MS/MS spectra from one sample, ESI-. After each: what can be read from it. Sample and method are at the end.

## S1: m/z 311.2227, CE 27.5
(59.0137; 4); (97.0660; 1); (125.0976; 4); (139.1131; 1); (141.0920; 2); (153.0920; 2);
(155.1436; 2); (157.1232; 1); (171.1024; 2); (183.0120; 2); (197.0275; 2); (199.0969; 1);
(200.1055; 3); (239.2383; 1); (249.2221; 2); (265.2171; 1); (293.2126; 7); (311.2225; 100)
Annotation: The ion is C18H31O4-. Class: Fatty Acyls.
Peak formulas, by exact mass: 59.0137 = C2H3O2-; 97.0660 = C6H9O-; 125.0976 = C8H13O-; 139.1131 = C9H15O-; 141.0920 = C8H13O2-; 153.0920 = C9H13O2-; 157.1232 = C9H17O2-; 171.1024 = C9H15O3-; 239.2383 = C16H31O-; 293.2126 = C18H29O3-; 311.2225 = C18H31O4- precursor

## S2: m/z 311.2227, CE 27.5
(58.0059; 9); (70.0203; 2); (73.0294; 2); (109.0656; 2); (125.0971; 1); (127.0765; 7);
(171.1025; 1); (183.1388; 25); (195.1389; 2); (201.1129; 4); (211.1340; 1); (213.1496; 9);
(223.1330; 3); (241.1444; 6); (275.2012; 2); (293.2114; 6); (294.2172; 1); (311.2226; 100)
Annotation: The ion is C18H31O4-. Class: Fatty Acyls.
Peak formulas, by exact mass: 73.0294 = C3H5O2-; 109.0656 = C7H9O-; 127.0765 = C7H11O2-; 183.1388 = C11H19O2-; 195.1389 = C12H19O2-; 211.1340 = C12H19O3-; 213.1496 = C12H21O3-; 241.1444 = C13H21O4-; 311.2226 = C18H31O4- precursor

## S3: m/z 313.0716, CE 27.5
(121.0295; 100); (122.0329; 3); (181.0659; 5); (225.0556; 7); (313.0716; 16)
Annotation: Likely formula C17H14O6 ([M-H]-, ion C17H13O6-).
Peak formulas, by exact mass: 121.0295 = C7H5O2-; 181.0659 = C13H9O-; 225.0556 = C14H9O3-; 313.0716 = C17H13O6- precursor

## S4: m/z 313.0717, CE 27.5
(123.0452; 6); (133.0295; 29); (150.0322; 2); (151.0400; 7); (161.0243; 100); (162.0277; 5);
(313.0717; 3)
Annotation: Likely formula C17H14O6 ([M-H]-, ion C17H13O6-).
Peak formulas, by exact mass: 123.0452 = C7H7O2-; 133.0295 = C8H5O2-; 151.0400 = C8H7O3-; 161.0243 = C9H5O3-; 313.0717 = C17H13O6- precursor
Candidates for C17H14O6 [M-H]-, with the chance of each: 3,4-Dihydroxycinnamoyl-(Z)-2-(3,4-dihydroxyphenyl)ethenol, O=C(C=Cc1ccc(O)c(O)c1)OC=Cc1ccc(O)c(O)c1: 34%; O=C1C=C(c2ccc(O)c(O)c2)OC(c2cc(O)ccc2O)C1: 25%; O=C(C=Cc1ccc(O)c(O)c1)OC=Cc1cc(O)cc(O)c1: 12%; none of these: 29%

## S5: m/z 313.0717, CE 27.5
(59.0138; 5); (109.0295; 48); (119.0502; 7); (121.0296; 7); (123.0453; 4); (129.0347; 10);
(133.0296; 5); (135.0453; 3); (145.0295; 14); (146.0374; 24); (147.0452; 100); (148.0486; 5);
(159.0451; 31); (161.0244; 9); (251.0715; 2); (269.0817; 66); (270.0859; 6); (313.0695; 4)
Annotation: Likely formula C17H14O6 ([M-H]-, ion C17H13O6-).
Peak formulas, by exact mass: 59.0138 = C2H3O2-; 109.0295 = C6H5O2-; 119.0502 = C8H7O-; 121.0296 = C7H5O2-; 129.0347 = C9H5O-; 133.0296 = C8H5O2-; 145.0295 = C9H5O2-; 146.0374 = C9H6O2-•; 147.0452 = C9H7O2-; 159.0451 = C10H7O2-; 161.0244 = C9H5O3-; 313.0695 = C17H13O6- precursor
Candidates for C17H14O6 [M-H]-, with the chance of each: salvianolic acid F, O=C(O)C=Cc1ccc(O)c(O)c1C=Cc1ccc(O)c(O)c1: 18%; O=C(O)C1=Cc2ccc(O)c(O)c2CC1c1ccc(O)c(O)c1: 8%; O=C1OC(c2ccc(O)c(O)c2)CC1=Cc1ccc(O)c(O)c1: 7%; none of these: 67%

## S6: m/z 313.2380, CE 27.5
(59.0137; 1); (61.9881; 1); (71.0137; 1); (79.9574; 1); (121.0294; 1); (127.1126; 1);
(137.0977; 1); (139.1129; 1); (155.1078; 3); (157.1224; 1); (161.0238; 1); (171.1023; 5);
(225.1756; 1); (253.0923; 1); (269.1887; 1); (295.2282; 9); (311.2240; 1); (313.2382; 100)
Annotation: The ion is C18H33O4-.
Peak formulas, by exact mass: 59.0137 = C2H3O2-; 71.0137 = C3H3O2-; 121.0294 = C7H5O2-; 127.1126 = C8H15O-; 137.0977 = C9H13O-; 139.1129 = C9H15O-; 155.1078 = C9H15O2-; 295.2282 = C18H31O3-; 313.2382 = C18H33O4- precursor

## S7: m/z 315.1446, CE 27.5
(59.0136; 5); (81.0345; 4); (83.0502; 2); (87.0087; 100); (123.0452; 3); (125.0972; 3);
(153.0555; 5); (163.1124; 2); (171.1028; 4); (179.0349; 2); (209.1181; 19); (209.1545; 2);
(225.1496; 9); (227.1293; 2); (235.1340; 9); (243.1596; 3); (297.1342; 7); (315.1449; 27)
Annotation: Likely formula C15H24O7 ([M-H]-, ion C15H23O7-).
Peak formulas, by exact mass: 59.0136 = C2H3O2-; 87.0087 = C3H3O3-; 153.0555 = C8H9O3-; 171.1028 = C9H15O3-; 225.1496 = C13H21O3-; 235.1340 = C14H19O3-; 315.1449 = C15H23O7- precursor

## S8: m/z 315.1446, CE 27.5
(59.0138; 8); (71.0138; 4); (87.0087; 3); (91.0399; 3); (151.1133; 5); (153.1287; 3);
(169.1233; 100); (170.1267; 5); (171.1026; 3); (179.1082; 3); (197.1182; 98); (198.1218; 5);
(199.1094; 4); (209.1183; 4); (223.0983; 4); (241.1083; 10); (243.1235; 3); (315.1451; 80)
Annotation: Likely formula C15H24O7 ([M-H]-, ion C15H23O7-).
Peak formulas, by exact mass: 59.0138 = C2H3O2-; 71.0138 = C3H3O2-; 151.1133 = C10H15O-; 169.1233 = C10H17O2-; 197.1182 = C11H17O3-; 241.1083 = C12H17O5-; 315.1451 = C15H23O7- precursor

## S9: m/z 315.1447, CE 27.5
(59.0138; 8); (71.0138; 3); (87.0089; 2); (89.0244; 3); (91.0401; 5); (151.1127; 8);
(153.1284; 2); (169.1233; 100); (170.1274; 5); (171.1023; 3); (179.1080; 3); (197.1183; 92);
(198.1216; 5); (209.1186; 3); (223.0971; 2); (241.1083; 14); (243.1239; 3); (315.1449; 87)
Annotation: The ion is C15H23O7-.
Peak formulas, by exact mass: 59.0138 = C2H3O2-; 91.0401 = C3H7O3-; 151.1127 = C10H15O-; 169.1233 = C10H17O2-; 197.1183 = C11H17O3-; 241.1083 = C12H17O5-; 315.1449 = C15H23O7- precursor

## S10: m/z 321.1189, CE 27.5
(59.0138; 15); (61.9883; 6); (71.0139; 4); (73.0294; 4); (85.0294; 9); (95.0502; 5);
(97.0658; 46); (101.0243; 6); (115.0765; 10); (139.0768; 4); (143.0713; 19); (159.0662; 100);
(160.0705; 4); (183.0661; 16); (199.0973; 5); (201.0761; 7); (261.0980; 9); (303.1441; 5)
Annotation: Likely formula C13H22O9 ([M-H]-, ion C13H21O9-).
Peak formulas, by exact mass: 59.0138 = C2H3O2-; 73.0294 = C3H5O2-; 85.0294 = C4H5O2-; 95.0502 = C6H7O-; 97.0658 = C6H9O-; 101.0243 = C4H5O3-; 115.0765 = C6H11O2-; 143.0713 = C7H11O3-; 159.0662 = C7H11O4-; 183.0661 = C9H11O4-; 199.0973 = C10H15O4-; 261.0980 = C11H17O7-
Candidates for C13H22O9 [M-H]-, with the chance of each: O=C(O)CCCCCC(=O)OCC1OC(O)C(O)C(O)C1O (in silico): 9%; O=C(O)CCCCCC(=O)OC1OC(CO)C(O)C(O)C1O (in silico): 3%; none of these: 88%

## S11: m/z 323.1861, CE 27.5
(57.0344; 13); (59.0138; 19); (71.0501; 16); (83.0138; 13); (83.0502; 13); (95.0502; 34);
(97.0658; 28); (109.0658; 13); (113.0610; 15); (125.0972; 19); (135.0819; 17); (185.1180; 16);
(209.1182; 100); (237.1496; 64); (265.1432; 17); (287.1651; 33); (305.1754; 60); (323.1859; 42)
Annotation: The ion is C18H27O5-.
Peak formulas, by exact mass: 57.0344 = C3H5O-; 59.0138 = C2H3O2-; 71.0501 = C4H7O-; 83.0138 = C4H3O2-; 83.0502 = C5H7O-; 95.0502 = C6H7O-; 97.0658 = C6H9O-; 109.0658 = C7H9O-; 113.0610 = C6H9O2-; 125.0972 = C8H13O-; 135.0819 = C9H11O-; 209.1182 = C12H17O3-; 237.1496 = C14H21O3-; 323.1859 = C18H27O5- precursor

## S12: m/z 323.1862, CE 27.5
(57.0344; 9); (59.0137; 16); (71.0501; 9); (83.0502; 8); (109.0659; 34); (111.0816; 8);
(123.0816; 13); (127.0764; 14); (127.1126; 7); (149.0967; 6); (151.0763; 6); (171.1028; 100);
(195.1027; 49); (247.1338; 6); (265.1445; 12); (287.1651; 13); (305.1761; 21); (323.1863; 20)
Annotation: The ion is C18H27O5-.
Peak formulas, by exact mass: 57.0344 = C3H5O-; 59.0137 = C2H3O2-; 71.0501 = C4H7O-; 83.0502 = C5H7O-; 109.0659 = C7H9O-; 111.0816 = C7H11O-; 123.0816 = C8H11O-; 127.0764 = C7H11O2-; 127.1126 = C8H15O-; 151.0763 = C9H11O2-; 171.1028 = C9H15O3-; 195.1027 = C11H15O3-; 305.1761 = C18H25O4-; 323.1863 = C18H27O5- precursor

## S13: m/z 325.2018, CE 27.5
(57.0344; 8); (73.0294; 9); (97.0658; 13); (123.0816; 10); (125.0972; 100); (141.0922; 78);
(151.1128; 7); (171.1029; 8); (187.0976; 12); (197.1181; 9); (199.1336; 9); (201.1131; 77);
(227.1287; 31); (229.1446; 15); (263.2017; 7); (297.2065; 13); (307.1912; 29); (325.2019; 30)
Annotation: Likely formula C18H30O5 ([M-H]-, ion C18H29O5-).
Peak formulas, by exact mass: 57.0344 = C3H5O-; 73.0294 = C3H5O2-; 97.0658 = C6H9O-; 123.0816 = C8H11O-; 125.0972 = C8H13O-; 141.0922 = C8H13O2-; 151.1128 = C10H15O-; 171.1029 = C9H15O3-; 187.0976 = C9H15O4-; 197.1181 = C11H17O3-; 201.1131 = C10H17O4-; 227.1287 = C12H19O4-; 229.1446 = C12H21O4-; 263.2017 = C17H27O2-; 325.2019 = C18H29O5- precursor

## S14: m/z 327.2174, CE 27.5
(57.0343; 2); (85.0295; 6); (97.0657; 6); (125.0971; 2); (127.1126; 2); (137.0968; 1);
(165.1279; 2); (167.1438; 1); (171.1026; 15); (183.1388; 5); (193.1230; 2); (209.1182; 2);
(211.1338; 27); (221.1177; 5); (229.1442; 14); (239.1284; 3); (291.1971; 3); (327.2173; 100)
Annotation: The ion is C18H31O5-. Class: Fatty Acyls.
Peak formulas, by exact mass: 57.0343 = C3H5O-; 85.0295 = C4H5O2-; 97.0657 = C6H9O-; 125.0971 = C8H13O-; 127.1126 = C8H15O-; 137.0968 = C9H13O-; 167.1438 = C11H19O-; 171.1026 = C9H15O3-; 183.1388 = C11H19O2-; 209.1182 = C12H17O3-; 211.1338 = C12H19O3-; 291.1971 = C18H27O3-; 327.2173 = C18H31O5- precursor

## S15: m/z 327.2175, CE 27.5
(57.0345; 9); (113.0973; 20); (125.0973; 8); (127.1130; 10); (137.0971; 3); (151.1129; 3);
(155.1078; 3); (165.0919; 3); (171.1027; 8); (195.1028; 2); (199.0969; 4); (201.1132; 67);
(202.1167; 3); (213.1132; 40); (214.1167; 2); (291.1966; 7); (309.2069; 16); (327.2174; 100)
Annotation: The ion is C18H31O5-. Class: Fatty Acyls.
Peak formulas, by exact mass: 57.0345 = C3H5O-; 113.0973 = C7H13O-; 125.0973 = C8H13O-; 127.1130 = C8H15O-; 151.1129 = C10H15O-; 155.1078 = C9H15O2-; 165.0919 = C10H13O2-; 171.1027 = C9H15O3-; 201.1132 = C10H17O4-; 213.1132 = C11H17O4-; 291.1966 = C18H27O3-; 327.2174 = C18H31O5- precursor

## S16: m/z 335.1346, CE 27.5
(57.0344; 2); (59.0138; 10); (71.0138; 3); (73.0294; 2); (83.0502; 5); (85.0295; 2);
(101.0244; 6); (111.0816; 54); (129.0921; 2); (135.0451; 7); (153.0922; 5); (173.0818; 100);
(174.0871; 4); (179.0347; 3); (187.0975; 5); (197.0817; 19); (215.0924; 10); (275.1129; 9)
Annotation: Likely formula C14H24O9 ([M-H]-, ion C14H23O9-).
Peak formulas, by exact mass: 59.0138 = C2H3O2-; 83.0502 = C5H7O-; 101.0244 = C4H5O3-; 111.0816 = C7H11O-; 135.0451 = C8H7O2-; 153.0922 = C9H13O2-; 173.0818 = C8H13O4-; 187.0975 = C9H15O4-; 197.0817 = C10H13O4-; 215.0924 = C10H15O5-
Candidates for C14H24O9 [M-H]-, with the chance of each: O=C(O)CCCCCCC(=O)OC1OC(CO)C(O)C(O)C1O (in silico): 9%; O=C(O)CCCCCCC(=O)OCC1OC(O)C(O)C(O)C1O (in silico): 5%; none of these: 86%

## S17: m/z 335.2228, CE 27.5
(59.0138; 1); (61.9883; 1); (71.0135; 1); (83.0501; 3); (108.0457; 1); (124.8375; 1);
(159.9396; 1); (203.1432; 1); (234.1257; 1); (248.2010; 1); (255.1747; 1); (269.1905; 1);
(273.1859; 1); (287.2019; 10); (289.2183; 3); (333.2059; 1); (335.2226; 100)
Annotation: The ion is C20H31O4-.
Peak formulas, by exact mass: 59.0138 = C2H3O2-; 71.0135 = C3H3O2-; 83.0501 = C5H7O-; 287.2019 = C19H27O2-; 289.2183 = C19H29O2-; 335.2226 = C20H31O4- precursor

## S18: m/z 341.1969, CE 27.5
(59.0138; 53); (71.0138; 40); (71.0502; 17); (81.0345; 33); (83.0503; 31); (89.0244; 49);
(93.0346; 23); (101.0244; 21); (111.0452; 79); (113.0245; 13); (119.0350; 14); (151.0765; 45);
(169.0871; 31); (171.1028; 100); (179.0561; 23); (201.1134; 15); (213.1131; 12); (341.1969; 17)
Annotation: The ion is C18H29O6-.
Peak formulas, by exact mass: 59.0138 = C2H3O2-; 71.0138 = C3H3O2-; 71.0502 = C4H7O-; 81.0345 = C5H5O-; 83.0503 = C5H7O-; 89.0244 = C3H5O3-; 93.0346 = C6H5O-; 101.0244 = C4H5O3-; 111.0452 = C6H7O2-; 113.0245 = C5H5O3-; 119.0350 = C4H7O4-; 151.0765 = C9H11O2-; 169.0871 = C9H13O3-; 171.1028 = C9H15O3-; 179.0561 = C6H11O6-; 201.1134 = C10H17O4-; 213.1131 = C11H17O4-; 341.1969 = C18H29O6- precursor

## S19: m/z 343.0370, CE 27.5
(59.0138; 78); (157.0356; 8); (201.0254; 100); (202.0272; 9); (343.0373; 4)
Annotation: Not annotated.

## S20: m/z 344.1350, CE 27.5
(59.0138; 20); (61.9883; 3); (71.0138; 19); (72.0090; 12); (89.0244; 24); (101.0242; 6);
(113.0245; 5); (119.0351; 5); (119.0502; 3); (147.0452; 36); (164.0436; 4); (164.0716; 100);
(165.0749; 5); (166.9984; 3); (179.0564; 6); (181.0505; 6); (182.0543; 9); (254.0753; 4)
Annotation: The ion is C15H22NO8-.
Peak formulas, by exact mass: 59.0138 = C2H3O2-; 71.0138 = C3H3O2-; 72.0090 = C2H2NO2-; 89.0244 = C3H5O3-; 101.0242 = C4H5O3-; 113.0245 = C5H5O3-; 119.0351 = C4H7O4-; 147.0452 = C9H7O2-; 164.0716 = C9H10NO2-; 179.0564 = C6H11O6-; 181.0505 = C9H9O4-
Candidates for C15H23NO8 [M-H]-, with the chance of each: NC(Cc1ccccc1)C(=O)OC(O)C(O)C(O)C(O)C(O)CO: 34%; O=C(O)C(Cc1ccccc1)NC(O)C(O)C(O)C(O)C(O)CO: 8%; none of these: 58%

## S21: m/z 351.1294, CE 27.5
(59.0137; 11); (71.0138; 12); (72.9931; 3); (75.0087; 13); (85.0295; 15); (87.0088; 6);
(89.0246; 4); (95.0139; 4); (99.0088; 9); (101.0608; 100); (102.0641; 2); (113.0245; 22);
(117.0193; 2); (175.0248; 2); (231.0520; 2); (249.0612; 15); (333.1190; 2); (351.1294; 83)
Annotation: Likely formula C14H24O10 ([M-H]-, ion C14H23O10-).
Peak formulas, by exact mass: 59.0137 = C2H3O2-; 71.0138 = C3H3O2-; 75.0087 = C2H3O3-; 85.0295 = C4H5O2-; 87.0088 = C3H3O3-; 95.0139 = C5H3O2-; 99.0088 = C4H3O3-; 101.0608 = C5H9O2-; 113.0245 = C5H5O3-; 351.1294 = C14H23O10- precursor

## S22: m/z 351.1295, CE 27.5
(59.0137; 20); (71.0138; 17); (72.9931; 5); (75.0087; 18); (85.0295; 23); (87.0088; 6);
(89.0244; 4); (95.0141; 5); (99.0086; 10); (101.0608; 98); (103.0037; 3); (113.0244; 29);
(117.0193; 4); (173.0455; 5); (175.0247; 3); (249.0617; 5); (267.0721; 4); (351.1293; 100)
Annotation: Likely formula C14H24O10 ([M-H]-, ion C14H23O10-).
Peak formulas, by exact mass: 59.0137 = C2H3O2-; 71.0138 = C3H3O2-; 72.9931 = C2HO3-; 75.0087 = C2H3O3-; 85.0295 = C4H5O2-; 87.0088 = C3H3O3-; 95.0141 = C5H3O2-; 99.0086 = C4H3O3-; 101.0608 = C5H9O2-; 113.0244 = C5H5O3-; 173.0455 = C7H9O5-; 249.0617 = C9H13O8-; 267.0721 = C9H15O9-; 351.1293 = C14H23O10- precursor

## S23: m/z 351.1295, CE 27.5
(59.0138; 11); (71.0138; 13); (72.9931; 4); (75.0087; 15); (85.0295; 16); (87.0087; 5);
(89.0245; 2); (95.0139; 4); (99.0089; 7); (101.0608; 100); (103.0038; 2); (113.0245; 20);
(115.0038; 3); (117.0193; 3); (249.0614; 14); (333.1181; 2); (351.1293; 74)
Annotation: Likely formula C14H24O10 ([M-H]-, ion C14H23O10-).
Peak formulas, by exact mass: 59.0138 = C2H3O2-; 71.0138 = C3H3O2-; 75.0087 = C2H3O3-; 85.0295 = C4H5O2-; 87.0087 = C3H3O3-; 95.0139 = C5H3O2-; 99.0089 = C4H3O3-; 101.0608 = C5H9O2-; 113.0245 = C5H5O3-; 351.1293 = C14H23O10- precursor

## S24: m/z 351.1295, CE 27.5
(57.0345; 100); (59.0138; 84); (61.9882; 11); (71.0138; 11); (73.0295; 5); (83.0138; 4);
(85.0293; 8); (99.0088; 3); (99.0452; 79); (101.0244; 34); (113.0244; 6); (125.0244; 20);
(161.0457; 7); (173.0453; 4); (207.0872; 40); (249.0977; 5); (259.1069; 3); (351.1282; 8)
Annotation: The ion is C14H23O10-.
Peak formulas, by exact mass: 57.0345 = C3H5O-; 59.0138 = C2H3O2-; 71.0138 = C3H3O2-; 73.0295 = C3H5O2-; 85.0293 = C4H5O2-; 99.0452 = C5H7O2-; 101.0244 = C4H5O3-; 113.0244 = C5H5O3-; 125.0244 = C6H5O3-; 161.0457 = C6H9O5-; 173.0453 = C7H9O5-; 207.0872 = C8H15O6-; 351.1282 = C14H23O10- precursor

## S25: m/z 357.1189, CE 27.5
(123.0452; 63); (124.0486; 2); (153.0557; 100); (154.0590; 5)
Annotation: Likely formula C16H22O9 ([M-H]-, ion C16H21O9-). Class: Organooxygen compounds.
Peak formulas, by exact mass: 123.0452 = C7H7O2-; 153.0557 = C8H9O3-

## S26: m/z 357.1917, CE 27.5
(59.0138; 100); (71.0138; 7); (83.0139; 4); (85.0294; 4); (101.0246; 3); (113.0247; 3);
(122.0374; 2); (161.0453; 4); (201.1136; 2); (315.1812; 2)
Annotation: Likely formula C18H30O7 ([M-H]-, ion C18H29O7-).
Peak formulas, by exact mass: 59.0138 = C2H3O2-; 71.0138 = C3H3O2-

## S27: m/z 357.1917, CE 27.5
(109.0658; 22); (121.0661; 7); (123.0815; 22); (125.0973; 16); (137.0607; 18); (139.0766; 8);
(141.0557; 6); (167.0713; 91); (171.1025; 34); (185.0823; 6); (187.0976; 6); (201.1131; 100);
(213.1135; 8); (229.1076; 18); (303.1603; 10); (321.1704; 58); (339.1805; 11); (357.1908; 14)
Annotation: Likely formula C18H30O7 ([M-H]-, ion C18H29O7-).
Peak formulas, by exact mass: 109.0658 = C7H9O-; 121.0661 = C8H9O-; 123.0815 = C8H11O-; 125.0973 = C8H13O-; 137.0607 = C8H9O2-; 139.0766 = C8H11O2-; 141.0557 = C7H9O3-; 167.0713 = C9H11O3-; 171.1025 = C9H15O3-; 185.0823 = C9H13O4-; 187.0976 = C9H15O4-; 201.1131 = C10H17O4-; 213.1135 = C11H17O4-; 303.1603 = C18H23O4-; 357.1908 = C18H29O7- precursor

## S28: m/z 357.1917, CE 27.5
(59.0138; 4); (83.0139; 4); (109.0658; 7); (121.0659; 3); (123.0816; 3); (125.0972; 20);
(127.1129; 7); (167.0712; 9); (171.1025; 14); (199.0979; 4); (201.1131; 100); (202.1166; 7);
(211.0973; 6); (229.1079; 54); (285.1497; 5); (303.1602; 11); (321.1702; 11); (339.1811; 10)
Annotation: Likely formula C18H30O7 ([M-H]-, ion C18H29O7-). Class: Fatty Acyls.
Peak formulas, by exact mass: 59.0138 = C2H3O2-; 109.0658 = C7H9O-; 125.0972 = C8H13O-; 127.1129 = C8H15O-; 167.0712 = C9H11O3-; 171.1025 = C9H15O3-; 201.1131 = C10H17O4-; 285.1497 = C18H21O3-

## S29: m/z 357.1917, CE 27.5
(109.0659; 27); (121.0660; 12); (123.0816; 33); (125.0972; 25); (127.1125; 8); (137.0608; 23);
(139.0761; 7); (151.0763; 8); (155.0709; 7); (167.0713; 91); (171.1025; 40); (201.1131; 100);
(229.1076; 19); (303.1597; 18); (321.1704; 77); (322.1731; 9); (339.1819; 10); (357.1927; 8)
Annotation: Likely formula C18H30O7 ([M-H]-, ion C18H29O7-). Class: Fatty Acyls.
Peak formulas, by exact mass: 109.0659 = C7H9O-; 121.0660 = C8H9O-; 123.0816 = C8H11O-; 125.0972 = C8H13O-; 127.1125 = C8H15O-; 137.0608 = C8H9O2-; 139.0761 = C8H11O2-; 151.0763 = C9H11O2-; 155.0709 = C8H11O3-; 167.0713 = C9H11O3-; 171.1025 = C9H15O3-; 201.1131 = C10H17O4-; 339.1819 = C18H27O6-; 357.1927 = C18H29O7- precursor

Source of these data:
Study organism: Canna indica
Mass spectrometer: Q Exactive
Project: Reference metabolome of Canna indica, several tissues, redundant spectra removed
